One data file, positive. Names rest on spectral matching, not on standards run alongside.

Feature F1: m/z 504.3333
strong (>30%): 161.133 [C12H17+] 255.211 [C19H27+] 273.221 [C19H29O+] 444.311 [C27H42NO4+] 504.332 [C29H46NO6+ precursor]
medium (5-30%): 100.039 [C4H6NO2+] 105.070 [C8H9+] 107.085 [C8H11+] 114.055 [C5H8NO2+] 121.101 133.101 [C10H13+] 135.116 145.101 [C11H13+] 147.117 [C11H15+] 159.117 [C12H15+] 164.107 [C10H14NO+] 170.081 [C8H12NO3+] 173.133 [C13H17+] 179.070 [C10H11O3+] 192.103 [C11H14NO2+] 193.086 [C11H13O3+] 345.280 [C23H37O2+] 415.284 [C26H39O4+] 426.302 [C27H40NO3+]
weak (<5%): 81.070 [C6H9+] 95.085 109.101 119.085 [C9H11+] 133.065 137.059 [C8H9O2+] 149.096 [C10H13O+] 210.112 [C11H16NO3+] 343.309 357.280 383.298 486.322 [C29H44NO5+]
Assignment: Ion formula C29H46NO6+; adduct and structure open. Class: Steroids and steroid derivatives. Confidence 1.00. RT = 4.1 min

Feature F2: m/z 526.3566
strong (>30%): 526.357 [C29H52NO5S+ precursor]
medium (5-30%): 81.070 [C6H9+] 93.070 [C7H9+] 95.086 [C7H11+] 105.070 [C8H9+] 107.085 [C8H11+] 109.101 [C8H13+] 115.075 [C6H11O2+] 119.086 [C9H11+] 133.101 [C10H13+] 145.101 [C11H13+] 147.117 [C11H15+] 159.117 [C12H15+] 161.132 [C12H17+] 171.117 [C13H15+] 213.164 [C16H21+] 455.297 [C29H43O2S+] 473.310 [C29H45O3S+] 508.344
weak (<5%): 87.026 [C4H7S+] 89.060 143.086 [C11H11+] 156.104 169.100 [C13H13+] 173.132 [C13H17+] 177.794 183.116 [C14H15+] 246.280 267.213 510.141
Assignment: Ion formula C29H52NO5S+; adduct and structure open. Class: Steroids and steroid derivatives. Confidence 0.96. RT = 4.1 min

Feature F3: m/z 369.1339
strong (>30%): 132.011 145.028 [C9H5O2+] 177.055 [C10H9O3+]
medium (5-30%): 79.054 [C6H7+] 81.070 [C6H9+] 86.006 88.022 91.054 [C7H7+] 93.070 [C7H9+] 95.085 [C7H11+] 105.070 [C8H9+] 107.086 [C8H11+] 116.071 117.034 [C8H5O+] 117.070 [C9H9+] 119.086 [C9H11+] 121.101 131.085 [C10H11+] 133.015 149.060 [C9H9O2+] 263.166 308.168 309.171 322.183 323.187
weak (<5%): 80.050 92.058 109.102 133.102 [C10H13+] 135.117 146.027 161.133 163.074 187.149 188.152 192.033
Assignment: Ion formula C21H21O6+; adduct and structure open. Confidence 0.98. RT = 4.1 min

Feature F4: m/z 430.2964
strong (>30%): 76.040 [C2H6NO2+] 140.107 [C8H14NO+] 159.117 [C12H15+] 161.133 [C12H17+] 162.128 [C11H16N+] 199.148 [C15H19+] 209.133 [C16H17+] 213.164 [C16H21+] 227.143 [C16H19O+] 273.221 [C19H29O+] 319.242 [C24H31+] 337.253 [C24H33O+] 412.285 [C26H38NO3+] 412.326
medium (5-30%): 81.070 [C6H9+] 93.070 [C7H9+] 95.086 [C7H11+] 105.070 [C8H9+] 107.086 [C8H11+] 109.101 [C8H13+] 119.086 [C9H11+] 121.101 131.085 [C10H11+] 133.101 [C10H13+] 143.085 [C11H11+] 145.101 [C11H13+] 147.117 [C11H15+] 157.101 [C12H13+] 158.081 [C7H12NO3+] 171.117 [C13H15+] 183.117 [C14H15+] 185.133 [C14H17+] 211.148 [C16H19+] 225.164 [C17H21+] 227.179 [C17H23+] 255.211 [C19H27+]
Assignment: Ion formula C26H40NO4+; adduct and structure open. Class: Steroids and steroid derivatives. Confidence 1.00. RT = 4.2 min

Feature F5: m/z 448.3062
strong (>30%): 76.040 [C2H6NO2+] 209.132 [C16H17+] 319.242 [C24H31+] 337.253 [C24H33O+] 412.284 [C26H38NO3+]
medium (5-30%): 81.070 [C6H9+] 93.070 [C7H9+] 95.086 [C7H11+] 105.070 [C8H9+] 107.086 [C8H11+] 109.101 [C8H13+] 119.085 [C9H11+] 121.101 131.085 [C10H11+] 133.101 [C10H13+] 143.085 [C11H11+] 145.101 [C11H13+] 147.117 [C11H15+] 157.101 [C12H13+] 158.081 [C7H12NO3+ (*C(C)CCC(=O)NCC(=O)O)] 159.117 [C12H15+] 169.101 [C13H13+] 171.117 [C13H15+] 183.117 [C14H15+] 185.132 [C14H17+] 195.138 197.133 [C15H17+] 199.148 [C15H19+] 211.148 [C16H19+] 213.164 [C16H21+] 223.148 [C17H19+] 225.164 [C17H21+] 227.143 [C16H19O+] 227.179 [C17H23+] 295.242 430.293
Assignment: glycocholic acid, C26H43NO6, [M+H-H2O]+, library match (level 2). SMILES C1CC2C3C(O)CC4CC(O)CCC4(C)C3CC(O)C2(C)C1C(C)CCC(=O)NCC(=O)O. RT = 4.2 min

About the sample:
Listed for the study as a whole: Homo sapiens, Solanum lycopersicum
Acquired on: Q Exactive
Study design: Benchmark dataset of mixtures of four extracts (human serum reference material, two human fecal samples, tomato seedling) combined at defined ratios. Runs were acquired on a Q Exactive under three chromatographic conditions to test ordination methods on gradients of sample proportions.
Extract: 70/30 methanol/water, SPE
Group: mixture percent fecal 1_fecal 2_tomato_serum: 50_50_0_0
Method: C18-polar chromatography, positive mode, Q Exactive
Material: mixture of extracts
Study: Gradient benchmark dataset for ordination methods (q-Orbitrap data only)
Tags: non-targeted LC-MS/MS, metabolomics, Benchmarking dataset, Gradient benchmarking dataset
Repository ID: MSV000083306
